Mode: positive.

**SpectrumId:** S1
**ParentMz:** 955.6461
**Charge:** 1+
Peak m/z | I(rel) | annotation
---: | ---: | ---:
489.3127 | 100.00 | 
488.2960 | 59.13 | 
490.3179 | 28.76 | 
414.2963 | 9.72 | 
489.2152 | 6.75 | 
432.3132 | 6.47 | 
491.3226 | 6.15 | 
472.3111 | 6.11 | 
413.3094 | 5.95 | 
415.3092 | 4.64 | C23H43O6+
431.3168 | 4.30 | 
487.3002 | 4.14 | 
485.3689 | 4.04 | C33H50NaO+
504.2579 | 3.81 | 
471.3055 | 3.80 | 
506.2793 | 3.57 | 
505.2766 | 3.46 | 
507.3009 | 3.37 | 
Interpretation: The ion is C54H92NaO12+. Class: Steroids and steroid derivatives. It comes off at 315 s.
Structure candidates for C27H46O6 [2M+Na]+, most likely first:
- CC(CCC(O)C(C)C(=O)O)C1CCC2C3C(O)CC4CC(O)CCC4(C)C3CC(O)C12C 0.11
- CC(CCC(O)C(C)C1C(O)CC2C3C(O)CC4CC(O)CCC4(C)C3CCC21C)C(=O)O 0.07
- CC(CCC(O)C(C)C(=O)O)C1C(O)CC2C3C(O)CC4CC(O)CCC4(C)C3CCC21C 0.06
- CC(CCC(O)C(C)C(=O)O)C1CCC2C3CC(O)C4CC(O)CCC4(C)C3CC(O)C12C 0.04
- CC(CCC(O)C(C)C1CCC2C3C(O)CC4CC(O)CCC4(C)C3CC(O)C12C)C(=O)O 0.04
- something else 0.68

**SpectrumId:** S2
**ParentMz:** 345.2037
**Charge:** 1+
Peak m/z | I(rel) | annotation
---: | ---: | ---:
173.0955 | 100.00 | C12H13O+
147.0800 | 78.91 | C10H11O+
267.1762 | 21.09 | C19H23O+
148.0830 | 16.41 | 
171.0816 | 15.84 | C12H11O+
187.1093 | 12.20 | C13H15O+
174.0984 | 11.04 | 
121.0622 | 9.67 | 
159.0810 | 9.52 | C11H11O+
145.0996 | 8.89 | C11H13+
187.0815 | 6.92 | 
155.0827 | 6.38 | 
133.1003 | 5.94 | C10H13+
135.0812 | 5.94 | C9H11O+
185.0980 | 5.46 | 
277.1508 | 5.31 | 
175.1046 | 5.28 | 
158.0749 | 5.04 | 
Interpretation: Ion C21H29O4+, likely [M+H]+ of C21H28O4; structure open. Class: Steroids and steroid derivatives. It comes off at 316 s.
Structure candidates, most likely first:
- Deprodone, CC(=O)C1(O)CCC2C3CCC4=CC(=O)C=CC4(C)C3C(O)CC21C as [M+H]+ 0.27
- CC1(O)OCC23CC(O)C4C(CCC5=CC(=O)C=CC54C)C2CCC13 as [M+H]+ 0.08
- CC1CC2C3CCC4=CC(=O)C=CC4(C)C3C(O)CC2(C)C1C(=O)O as [M+H]+ 0.07
- 20beta-Dihydroprednisolone, CC12C=CC(=O)C=C1CCC1C2C(O)CC2(C)C1CCC2(O)C(O)CO as [M+H-H2O]+ 0.05
- something else 0.53

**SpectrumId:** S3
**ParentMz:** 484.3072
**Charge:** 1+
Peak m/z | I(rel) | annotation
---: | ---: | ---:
126.0212 | 100.00 | C2H8NO3S+
466.2972 | 67.04 | C26H44NO4S+
341.2821 | 60.01 | C24H37O+
323.2699 | 52.54 | C24H35+
213.1644 | 48.17 | 
215.1780 | 38.87 | C16H23+
107.0863 | 31.67 | C8H11+
161.1332 | 30.91 | C12H17+
147.1132 | 30.69 | 
159.1153 | 28.56 | C12H15+
365.3184 | 27.25 | 
163.1466 | 24.88 | C12H19+
199.1468 | 24.79 | C15H19+
109.1017 | 24.69 | C8H13+
189.1599 | 23.51 | 
208.0667 | 23.47 | 
412.2860 | 23.00 | 
121.1014 | 22.67 | C9H13+
Interpretation: The ion is C26H46NO5S+. Class: Steroids and steroid derivatives. It comes off at 322 s.

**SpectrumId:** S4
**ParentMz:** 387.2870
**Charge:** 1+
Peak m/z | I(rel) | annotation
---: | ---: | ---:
369.2774 | 100.00 | C25H37O2+
199.1473 | 52.34 | C15H19+
227.1430 | 49.63 | C16H19O+
213.1622 | 46.58 | C16H21+
185.1334 | 38.53 | C14H17+
227.1782 | 32.71 | C17H23+
145.1018 | 31.93 | C11H13+
159.1150 | 29.13 | C12H15+
209.1332 | 27.83 | C16H17+
337.2518 | 23.94 | C24H33O+
133.1020 | 22.45 | C10H13+
370.2834 | 21.75 | 
254.2048 | 21.62 | 
183.1169 | 21.36 | C14H15+
119.0859 | 20.84 | C9H11+
239.1792 | 20.64 | C18H23+
319.2404 | 20.10 | C24H31+
171.1176 | 19.73 | C13H15+
Interpretation: The ion is C25H39O3+. Class: Steroids and steroid derivatives. It comes off at 338 s.

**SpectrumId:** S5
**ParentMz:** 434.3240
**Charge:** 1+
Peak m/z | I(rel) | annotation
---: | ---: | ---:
323.2710 | 100.00 | C24H35+
341.2820 | 92.43 | C24H37O+
416.3156 | 42.09 | C26H42NO3+
213.1632 | 35.42 | C16H21+
135.1176 | 33.25 | C10H15+
161.1328 | 30.42 | C12H17+
159.1176 | 28.30 | C12H15+
149.1330 | 28.17 | C11H17+
215.1792 | 24.72 | C16H23+
187.1477 | 24.57 | C14H19+
147.1166 | 23.91 | C11H15+
324.2745 | 21.64 | 
163.1471 | 21.24 | C12H19+
177.1283 | 20.70 | 
342.2845 | 20.65 | 
227.1787 | 20.47 | C17H23+
201.1617 | 20.23 | C15H21+
229.1934 | 19.29 | 
Interpretation: C26H43NO4, [M+H]+: Glycolithocholic acid or an isomer (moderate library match). CC(CCC(=O)NCC(=O)O)C1CCC2C3CCC4CC(O)CCC4(C)C3CCC12C. Class: Lipids and lipid-like molecules / Steroids and steroid derivatives. It comes off at 345 s.

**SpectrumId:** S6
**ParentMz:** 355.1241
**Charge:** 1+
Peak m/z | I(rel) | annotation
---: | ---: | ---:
295.0690 | 100.00 | C14H10F3N2O2+
313.0763 | 98.00 | C14H12F3N2O3+
296.0755 | 22.07 | 
314.0840 | 13.09 | 
313.0202 | 9.50 | 
293.0751 | 6.69 | 
273.0647 | 5.34 | C15H8F3N2+
312.9795 | 3.78 | 
267.0688 | 3.67 | 
297.0576 | 3.67 | 
294.2904 | 3.48 | 
280.0501 | 3.43 | 
Interpretation: Ion C17H18F3N2O3+, likely [M+H]+ of C17H17F3N2O3; structure open. Class: Benzene and substituted derivatives. It comes off at 381 s.

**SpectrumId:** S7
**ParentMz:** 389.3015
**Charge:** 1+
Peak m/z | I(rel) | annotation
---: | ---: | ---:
215.1771 | 100.00 | C16H23+
371.2930 | 73.49 | C25H39O2+
147.1174 | 63.48 | C11H15+
161.1324 | 58.11 | C12H17+
149.1312 | 49.34 | C11H17+
133.1030 | 44.48 | 
175.1470 | 42.26 | C13H19+
135.1162 | 40.99 | C10H15+
109.1027 | 40.60 | C8H13+
321.2530 | 39.28 | 
201.1622 | 37.26 | C15H21+
243.2104 | 36.67 | C18H27+
229.1574 | 34.96 | C16H21O+
229.1962 | 34.13 | C17H25+
107.0852 | 33.76 | C8H11+
121.1012 | 33.62 | C9H13+
119.0866 | 31.32 | C9H11+
261.1841 | 29.96 | C17H25O2+
Interpretation: The ion is C25H41O3+. Class: Steroids and steroid derivatives. It comes off at 389 s.
Structure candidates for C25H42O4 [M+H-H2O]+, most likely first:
- Methyl Deoxycholate, COC(=O)CCC(C)C1CCC2C3CCC4CC(O)CCC4(C)C3CC(O)C12C 0.23
- COC1CCC2(C)C(CCC3C2CC(O)C2(C)C(C(C)CCC(=O)O)CCC32)C1 0.03
- something else 0.74

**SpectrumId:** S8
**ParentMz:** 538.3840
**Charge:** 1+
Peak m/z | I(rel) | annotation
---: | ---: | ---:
184.0732 | 100.00 | 
100.1140 | 29.20 | 
341.2990 | 23.35 | 
198.0901 | 15.52 | 
148.0046 | 13.84 | 
104.1062 | 12.85 | C5H14NO+
538.3802 | 12.70 | precursor
520.3532 | 9.05 | 
109.0999 | 6.99 | C8H13+
342.2851 | 6.92 | 
341.2159 | 6.23 | 
188.9789 | 5.25 | 
276.0988 | 5.25 | 
186.0711 | 5.10 | 
Interpretation: [M+H]+ of LPC 19:0, C27H56NO7P (rule-based lipid annotation). Branching and the place of the chain on the backbone are not determined. It comes off at 402 s.

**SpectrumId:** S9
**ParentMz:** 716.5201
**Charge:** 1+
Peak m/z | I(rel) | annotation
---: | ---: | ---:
575.5022 | 100.00 | C37H67O4+
576.5057 | 32.37 | 
184.0711 | 27.49 | C5H15NO4P+
263.2390 | 10.88 | C18H31O+
577.4994 | 9.66 | 
239.2362 | 9.42 | C16H31O+
123.1167 | 7.34 | C9H15+
95.0822 | 6.56 | 
109.0981 | 6.37 | 
576.4333 | 5.97 | C31H63NO6P+
313.2720 | 5.65 | C19H37O3+
97.1023 | 5.42 | C7H13+
337.2672 | 5.18 | 
277.2057 | 4.64 | 
577.4613 | 4.20 | 
151.1517 | 3.69 | 
575.3082 | 3.65 | 
125.1332 | 3.57 | 
Interpretation: The ion is C39H75NO8P+. Class: Glycerophospholipids. It comes off at 444 s.

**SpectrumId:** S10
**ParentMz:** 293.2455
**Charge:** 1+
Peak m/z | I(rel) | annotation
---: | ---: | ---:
109.1020 | 100.00 | C8H13+
95.0849 | 86.52 | C7H11+
107.0887 | 37.77 | 
135.1160 | 34.11 | C10H15+
145.1001 | 31.98 | C11H13+
121.1024 | 25.68 | C9H13+
243.2095 | 24.57 | C18H27+
105.0680 | 22.91 | C8H9+
119.0872 | 21.44 | 
163.1473 | 21.02 | C12H19+
261.2231 | 19.78 | C18H29O+
161.1337 | 18.95 | C12H17+
133.1012 | 18.24 | C10H13+
293.2438 | 17.99 | precursor
187.1476 | 16.28 | 
159.1143 | 15.52 | 
149.1324 | 15.04 | C11H17+
137.1319 | 14.33 | C10H17+
Interpretation: The ion is C19H33O2+. It comes off at 467 s.

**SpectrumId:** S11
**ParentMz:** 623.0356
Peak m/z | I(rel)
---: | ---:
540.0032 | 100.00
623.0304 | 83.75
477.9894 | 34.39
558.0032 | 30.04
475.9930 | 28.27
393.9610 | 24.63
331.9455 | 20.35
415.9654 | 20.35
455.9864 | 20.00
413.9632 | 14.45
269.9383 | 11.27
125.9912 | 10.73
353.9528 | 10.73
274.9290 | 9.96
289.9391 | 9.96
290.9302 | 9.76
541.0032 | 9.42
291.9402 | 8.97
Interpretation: Unassigned. It comes off at 474 s.

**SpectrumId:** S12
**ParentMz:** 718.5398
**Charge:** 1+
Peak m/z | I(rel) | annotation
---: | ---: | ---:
577.5174 | 100.00 | C37H69O4+
578.5171 | 41.14 | 
184.0733 | 31.57 | 
239.2282 | 15.83 | 
577.4352 | 12.41 | 
308.2861 | 11.24 | 
200.9496 | 10.26 | 
578.4428 | 10.26 | 
135.1092 | 10.06 | 
265.2343 | 9.82 | 
109.1017 | 8.16 | C8H13+
121.1002 | 8.06 | C9H13+
266.2531 | 7.38 | 
577.3232 | 7.33 | 
575.5074 | 7.18 | C37H67O4+
579.5198 | 6.94 | 
339.2940 | 6.84 | 
151.1475 | 6.20 | C11H19+
Interpretation: The ion is C39H77NO8P+. Class: Glycerophospholipids. It comes off at 513 s.

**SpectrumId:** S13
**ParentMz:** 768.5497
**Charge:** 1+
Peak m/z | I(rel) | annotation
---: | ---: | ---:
341.2990 | 100.00 | 
627.5270 | 82.08 | 
184.0724 | 74.85 | C5H15NO4P+
628.5392 | 54.88 | C37H75NO4P+
226.9500 | 41.11 | 
203.1808 | 26.46 | C15H23+
330.2790 | 22.11 | C22H36NO+
164.0105 | 20.85 | C4H7NO4P+
342.3135 | 20.85 | C24H40N+
204.1857 | 17.47 | 
625.5195 | 16.06 | 
109.1047 | 15.92 | 
627.4635 | 15.92 | 
339.2898 | 14.88 | C21H39O3+
120.9666 | 14.81 | C2H2O4P+
629.5176 | 14.66 | C40H69O5+
158.9691 | 14.37 | CH4O7P+
603.5459 | 13.20 | 
Interpretation: The ion is C43H79NO8P+. Class: Glycerophospholipids. It comes off at 529 s.

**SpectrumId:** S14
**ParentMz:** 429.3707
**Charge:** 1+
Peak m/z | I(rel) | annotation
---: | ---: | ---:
165.0913 | 100.00 | C10H13O2+
149.0946 | 23.06 | C10H13O+
205.1212 | 21.09 | C13H17O2+
163.1120 | 19.46 | C11H15O+
191.1011 | 18.35 | 
177.0898 | 15.45 | C11H13O2+
429.3727 | 10.05 | precursor
158.9673 | 9.72 | 
219.1388 | 9.00 | C14H19O2+
166.0852 | 7.98 | 
175.1148 | 7.44 | 
164.1168 | 6.22 | 
137.0977 | 6.11 | 
233.1543 | 6.08 | C15H21O2+
139.0759 | 5.81 | C8H11O2+
187.1076 | 5.64 | 
201.1232 | 5.33 | 
173.0999 | 5.13 | 
Interpretation: The ion is C29H49O2+. Class: Prenol lipids. It comes off at 532 s.
Structure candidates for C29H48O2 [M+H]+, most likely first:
- Cc1c(C)c2c(c(C)c1O)CCC(C)(C=CCC(C)CCCC(C)CCCC(C)C)O2 0.26
- something else 0.74

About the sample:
Source given for the study: animalia
Mass spectrometer: maXis
Preparation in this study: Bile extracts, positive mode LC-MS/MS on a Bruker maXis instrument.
Method: positive mode LC-MS/MS, maXis
Material: bile
Dataset: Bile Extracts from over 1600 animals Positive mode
